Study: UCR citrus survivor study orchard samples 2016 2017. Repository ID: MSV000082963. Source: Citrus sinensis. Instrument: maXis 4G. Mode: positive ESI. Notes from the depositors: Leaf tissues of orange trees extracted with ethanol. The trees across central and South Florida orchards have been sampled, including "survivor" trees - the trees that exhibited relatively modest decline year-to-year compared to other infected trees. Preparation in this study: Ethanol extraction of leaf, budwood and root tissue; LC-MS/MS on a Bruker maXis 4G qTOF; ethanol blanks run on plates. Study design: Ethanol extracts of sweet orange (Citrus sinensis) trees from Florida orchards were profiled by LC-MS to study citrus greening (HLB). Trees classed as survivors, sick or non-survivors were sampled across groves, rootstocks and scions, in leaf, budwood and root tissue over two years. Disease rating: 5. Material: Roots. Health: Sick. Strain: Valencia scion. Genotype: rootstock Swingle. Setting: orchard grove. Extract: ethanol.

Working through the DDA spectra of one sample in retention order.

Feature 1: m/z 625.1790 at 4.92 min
Main peaks, >10% | 324.0833	325.0874	302.0999
Other peaks, <10% | 622.0298	623.0385	365.1085 [C18H18N2NaO5+]	287.0821	326.0837	303.1003	322.1420
Interpretation: The ion is C32H30N2NaO10+. Estimated probability 0.98.

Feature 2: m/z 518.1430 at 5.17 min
Main peaks, >10% | 274.0704 [C14H12NO5+]	518.1438 [C28H24NO9+ (precursor)]	273.0631	275.0716
Other peaks, <10% | 259.0453 [C10H11O8+]	230.0442 [C12H8NO4+]	515.2305
Interpretation: Likely formula C28H23NO9 ([M+H]+, ion C28H24NO9+). Likely class: Quinolines and derivatives. Estimated probability 0.97.
Ranked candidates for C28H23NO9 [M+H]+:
- 25% COc1cc(O)c2c(=O)c3ccc(O)c(OC4c5c(ccc6ccc(=O)oc56)OC(C)(C)C4O)c3[nH]c2c1
- 3% Cn1c2cc(O)cc(O)c2c(=O)c2ccc(O)c(OC3c4c(ccc5ccc(=O)oc45)OC(C)(C)C3O)c21 (in silico)
- 72% none of these

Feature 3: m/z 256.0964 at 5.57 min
Main peaks, >10% | 256.0965 [C15H14NO3+ (precursor)]	213.0768
Other peaks, <10% | 241.0733	198.0557 [C12H8NO2+ (loss of C3H6O)]	212.0714 [C13H10NO2+ (loss of C2H4O)]	229.0515	184.0757 [C12H10NO+ (loss of C3H4O2)]	199.0592	252.9529	201.0542 [C12H9O3+ (loss of C3H5N)]	185.0855	200.0526	211.0615	223.0634
Interpretation: Likely formula C15H13NO3 ([M+H]+, ion C15H14NO3+). Estimated probability 0.93.

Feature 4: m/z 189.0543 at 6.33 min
Main peaks, >10% | 189.0548 [C11H9O3+ (precursor)]	131.0487 [C9H7O+ (loss of C2H2O2)]
Other peaks, <10% | 132.0537	159.0410	161.0589 [C10H9O2+ (loss of CO)]
Interpretation: The ion is C11H9O3+. Estimated probability 1.00.
Ranked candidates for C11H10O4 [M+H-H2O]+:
- 11% 8-(hydroxymethyl)-7-methoxy-2H-chromen-2-one, COc1ccc2ccc(=O)oc2c1CO
- 89% none of these

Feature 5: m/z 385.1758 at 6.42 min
Main peaks, >10% | 218.1167 [C13H16NO2+ (loss of C8H9NO3)]	134.0597 [C8H8NO+]	364.1142	368.1533	367.1642 [C21H23N2O4+ (loss of H2O)]	303.0552	219.1220	135.0628	161.0939	258.0716	355.1130	373.1136
Other peaks, <10% | 152.0722	383.1461
Interpretation: Likely formula C21H24N2O5 ([M+H]+, ion C21H25N2O5+). Estimated probability 0.94.

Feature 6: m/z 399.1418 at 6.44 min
Main peaks, >10% | 399.1419 [C20H24NaO7+ (precursor)]	315.0850	297.0746	233.0812 [C13H13O4+ (loss of C7H11NaO3)]
Other peaks, <10% | 234.0857	205.0500 [C11H9O4+ (loss of C9H15NaO3)]	385.1140	338.0995	316.0892	298.0753	282.0830	275.0880 [C13H16NaO5+ (loss of C7H8O2)]	273.0837	377.1071
Interpretation: Likely formula C20H24O7 ([M+Na]+, ion C20H24NaO7+). Likely class: Coumarins and derivatives. Estimated probability 0.95.

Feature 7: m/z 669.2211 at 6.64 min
Main peaks, >10% | 346.1044	347.1075	324.1232 [C19H18NO4+]
Interpretation: The ion is C38H34N2NaO8+. Estimated probability 0.94.

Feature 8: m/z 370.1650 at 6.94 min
Main peaks, >10% | 134.0604 [C8H8NO+]	370.1618 [C21H24NO5+ (precursor)]	218.1192	161.0961 [C11H13O+]	152.0714 [C8H10NO2+]
Other peaks, <10% | 216.0344	314.1031 [C17H16NO5+ (loss of C4H8)]	135.0628	119.0492 [C8H7O+]	107.0505	145.0689	348.1733	173.1067	219.0636 [C12H11O4+ (loss of C9H13NO)]
Interpretation: The ion is C21H24NO5+. Estimated probability 0.99.

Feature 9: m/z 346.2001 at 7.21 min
Main peaks, >10% | 243.1007 [C15H15O3+ (loss of C5H13NO)]	176.0703 [C10H10NO2+ (loss of C10H18O2)]	189.0553 [C11H9O3+ (loss of C9H19NO)]	244.0993	226.1223 [C15H16NO+ (loss of C5H12O3)]	244.1321 [C15H18NO2+ (loss of C5H10O2)]	201.0531 [C12H9O3+ (loss of C8H19NO)]	175.0408
Other peaks, <10% | 187.0355	131.0493 [C9H7O+]	190.0570	177.0702 [C14H9+ (loss of C6H19NO4)]	159.0418	268.0577
Interpretation: The ion is C20H28NO4+. Estimated probability 1.00.

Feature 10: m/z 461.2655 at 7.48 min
Main peaks, >10% | 335.2577 [C21H35O3+ (loss of C2H7O4P)]	336.2579	183.0425
Other peaks, <10% | 95.0856 [C7H11+]	107.0850 [C8H11+]	127.0077	121.0997 [C9H13+]	201.0530	155.0098	98.9853	109.1003	261.2189	93.0680	135.1163
Interpretation: Likely formula C23H41O7P ([M+H]+, ion C23H42O7P+). Likely class: Glycerophospholipids. Estimated probability 0.95.
Ranked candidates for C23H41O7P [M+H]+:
- 44% CCC=CCC=CCC=CCCCCCCCC(=O)OCC(O)COP(=O)(O)OCC
- 4% CCC=CCC=CCC=CCCCCCCCC(=O)OC(CO)COP(=O)(O)OCC (in silico)
- 52% none of these

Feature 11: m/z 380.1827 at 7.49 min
Main peaks, >10% | 380.1830 [C21H27NNaO4+ (precursor)]	256.1321	257.1361	224.1063 [C15H14NO+ (loss of C6H13NaO3)]
Other peaks, <10% | 226.0862 [C14H12NO2+ (loss of C7H15NaO2)]	176.0685 [C8H11NNaO2+]	241.1111	202.0876 [C12H12NO2+ (loss of C9H15NaO2)]	278.1132 [C16H17NNaO2+ (loss of C5H10O2)]	198.0928	227.0911	144.0785
Interpretation: Likely formula C21H27NO4 ([M+Na]+, ion C21H27NNaO4+). Likely class: Quinolines and derivatives. Estimated probability 0.92.

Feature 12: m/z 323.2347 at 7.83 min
Main peaks, >10% | 98.9832 [H4O4P+]	281.0756	289.0902
Other peaks, <10% | 113.1310 [C8H17+]	116.9930	271.0757	280.0840	292.0990	299.0931	278.0977	321.2499
Interpretation: Likely formula C16H35O4P ([M+H]+, ion C16H36O4P+). Estimated probability 0.96.
Ranked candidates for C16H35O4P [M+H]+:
- 32% Bis(2-ethylhexyl) phosphate, CCCCC(CC)COP(=O)(O)OCC(CC)CCCC
- 68% none of these

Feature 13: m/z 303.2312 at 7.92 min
Main peaks, >10% | 201.1627 [C15H21+ (loss of C5H10O2)]	303.2353	107.0851 [C8H11+ (loss of C12H20O2)]	145.0989	85.0651 [C5H9O+]	159.1154 [C12H15+ (loss of C8H16O2)]	131.0800	281.0699	105.0682
Other peaks, <10% | 133.0982	202.1628	173.1292	259.0905	281.2838
Interpretation: The ion is C20H31O2+. Estimated probability 0.96.

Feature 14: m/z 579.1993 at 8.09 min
Main peaks, >10% | 579.2003 [C33H32NaO8+ (precursor)]	335.1253	334.1184
Other peaks, <10% | 268.0689	251.0681	349.1392 [C20H22NaO4+]	267.0603 [C14H12NaO4+]	286.0789	510.1283	495.1095	269.0771 [C14H14NaO4+]	336.1283	511.1328 [C28H24NaO8+ (loss of C5H8)]	245.0809 [C14H13O4+]
Interpretation: Likely formula C33H32O8 ([M+Na]+, ion C33H32NaO8+). Estimated probability 0.94.
Ranked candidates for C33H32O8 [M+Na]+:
- 9% C=CC(C)(C)c1c2c(c(OC3c4c(ccc5ccc(=O)oc45)OC(C)(C)C3O)c3ccc(=O)oc13)C=CC(C)(C)O2
- 3% C=CC(C)(C)c1c2c(cc3ccc(=O)oc13)C(OC1c3c(ccc4ccc(=O)oc34)OC(C)(C)C1O)=CC(C)(C)O2
- 88% none of these

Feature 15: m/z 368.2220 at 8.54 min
Main peaks, >10% | 196.1110 [C14H14N+ (loss of C9H16O3)]	181.0875	266.1530 [C18H20NO+ (loss of C5H10O2)]	210.1264 [C15H16N+ (loss of C8H14O3)]	159.1019 [C8H15O3+]	197.1115	180.0812 [C13H10N+ (loss of C10H20O3)]
Other peaks, <10% | 248.1386	85.0645 [C5H9O+]	315.1906	195.1052	167.0803	219.1014 [C13H15O3+ (loss of C10H15N)]	211.1327
Interpretation: The ion is C23H30NO3+. Estimated probability 0.99.

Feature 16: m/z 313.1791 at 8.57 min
Main peaks, >10% | 313.1784 [C20H25O3+ (precursor)]	189.0543 [C11H9O3+ (loss of C9H16)]	257.1158 [C16H17O3+ (loss of C4H8)]	215.0705 [C13H11O3+ (loss of C7H14)]	201.0549 [C12H9O3+ (loss of C8H16)]	173.0597 [C11H9O2+ (loss of C9H16O)]
Other peaks, <10% | 161.0619	190.0579	258.1219	297.1988	187.0744 [C12H11O2+ (loss of C8H14O)]	213.0540 [C13H9O3+ (loss of C7H16)]	149.0597 [C9H9O2+ (loss of C11H16O)]	185.0583 [C12H9O2+ (loss of C8H16O)]
Interpretation: Likely formula C20H24O3 ([M+H]+, ion C20H25O3+). Estimated probability 0.94.

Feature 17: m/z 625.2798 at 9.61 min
Main peaks, >10% | 313.1433 [C19H21O4+]	203.0704 [C12H11O3+]	381.2065 [C24H29O4+]	245.0805 [C14H13O4+]	314.1455	325.1424 [C20H21O4+]	257.0806 [C15H13O4+]	557.2188 [C33H33O8+ (loss of C5H8)]
Other peaks, <10% | 382.2073	175.0388 [C10H7O3+]	187.0377 [C11H7O3+]	271.0948 [C16H15O4+]	558.2137	326.1495
Interpretation: The ion is C38H41O8+. Estimated probability 1.00.

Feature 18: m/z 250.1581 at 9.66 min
Main peaks, >10% | 250.1598 [C18H20N+ (precursor)]	234.1283 [C17H16N+ (loss of CH4)]	220.1099 [C16H14N+ (loss of C2H6)]	235.1364	218.0964	222.1219	195.0971
Other peaks, <10% | 236.1366	194.0979	168.0777	206.0950 [C15H12N+ (loss of C3H8)]	205.0862	181.0895	84.9599
Interpretation: The ion is C18H20N+. Estimated probability 0.93.

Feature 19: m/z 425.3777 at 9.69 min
Main peaks, >10% | 425.3776 [C30H49O+ (precursor)]	287.2377 [C20H31O+ (loss of C10H18)]	407.3663 [C30H47+ (loss of H2O)]	247.2031 [C17H27O+ (loss of C13H22)]	269.2273 [C20H29+ (loss of C10H20O)]	163.1489 [C12H19+]	187.1478 [C14H19+]	285.2175	207.1809	295.2429 [C22H31+ (loss of C8H18O)]	203.1798 [C15H23+]	243.2115 [C18H27+ (loss of C12H22O)]	173.1288	314.2637
Interpretation: The ion is C30H49O+. Estimated probability 0.94.

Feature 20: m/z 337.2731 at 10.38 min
Main peaks, >10% | 161.1326 [C12H17+ (loss of C9H20O3)]	97.1007 [C7H13+]	319.2621 [C21H35O2+ (loss of H2O)]	97.0642 [C6H9O+]	197.1154 [C11H17O3+ (loss of C10H20)]	225.1479 [C13H21O3+ (loss of C8H16)]	83.0832	109.1019 [C8H13+]	221.1499	183.1014 [C10H15O3+ (loss of C11H22)]	139.0732	273.2589 [C20H33+ (loss of CH2O2 + H2O)]	217.1512	169.0844 [C9H13O3+ (loss of C12H24)]
Interpretation: The ion is C21H37O3+. Estimated probability 0.97.

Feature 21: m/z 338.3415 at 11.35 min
Main peaks, >10% | 338.3416 [C22H44NO+ (precursor)]	321.3150 [C22H41O+ (loss of NH3)]
Other peaks, <10% | 83.0853 [C6H11+]	111.1163 [C8H15+]	303.3031 [C22H39+ (loss of H2O + NH3)]	97.1001 [C7H13+]	114.0910 [C6H12NO+]	322.3196	95.0865 [C7H11+]	149.1323 [C11H17+ (loss of C11H27NO)]	135.1145	128.1067 [C7H14NO+]	163.1470 [C12H19+ (loss of C10H25NO)]	81.0685 [C6H9+]
Interpretation: The ion is C22H44NO+. Likely class: Fatty Acyls. Estimated probability 0.98.

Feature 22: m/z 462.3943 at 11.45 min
Main peaks, >10% | 462.3910 [C29H52NO3+ (precursor)]	444.3848 [C29H50NO2+ (loss of H2O)]	416.3931	154.0880	445.3851	417.3735 [C28H49O2+ (loss of CH3NO)]
Other peaks, <10% | 180.0992	164.0682	192.0976	182.0931	137.0565	138.0888	167.0896	108.0882
Interpretation: The ion is C29H52NO3+. Estimated probability 0.96.

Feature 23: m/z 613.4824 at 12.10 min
Main peaks, >10% | 613.4835 [C39H65O5+ (precursor)]	335.2573 [C21H35O3+]	595.4744 [C39H63O4+ (loss of H2O)]
Other peaks, <10% | 337.2724 [C21H37O3+]	261.2206 [C18H29O+]	596.4785	333.2426 [C21H33O3+]	149.1321 [C11H17+]	259.2063 [C18H27O+]	336.2611	119.0853 [C9H11+]	173.1315 [C13H17+]	93.0685 [C7H9+]	175.1483 [C13H19+]
Interpretation: The ion is C39H65O5+. Likely class: Glycerolipids. Estimated probability 1.00.

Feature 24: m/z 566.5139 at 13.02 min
Main peaks, >10% | 548.5010 [C35H66NO3+ (loss of H2O)]	276.2702 [C19H34N+]	549.5054	294.2809 [C19H36NO+]	264.2685 [C18H34N+]	259.2385	531.4985	338.3063 [C21H40NO2+]
Other peaks, <10% | 518.4946 [C34H64NO2+ (loss of CH4O2)]	310.3091 [C20H40NO+]	277.2711	327.3412	530.4883 [C35H64NO2+ (loss of 2 H2O)]	295.2855
Interpretation: Likely formula C35H67NO4 ([M+H]+, ion C35H68NO4+). Likely class: Sphingolipids. Estimated probability 0.96.
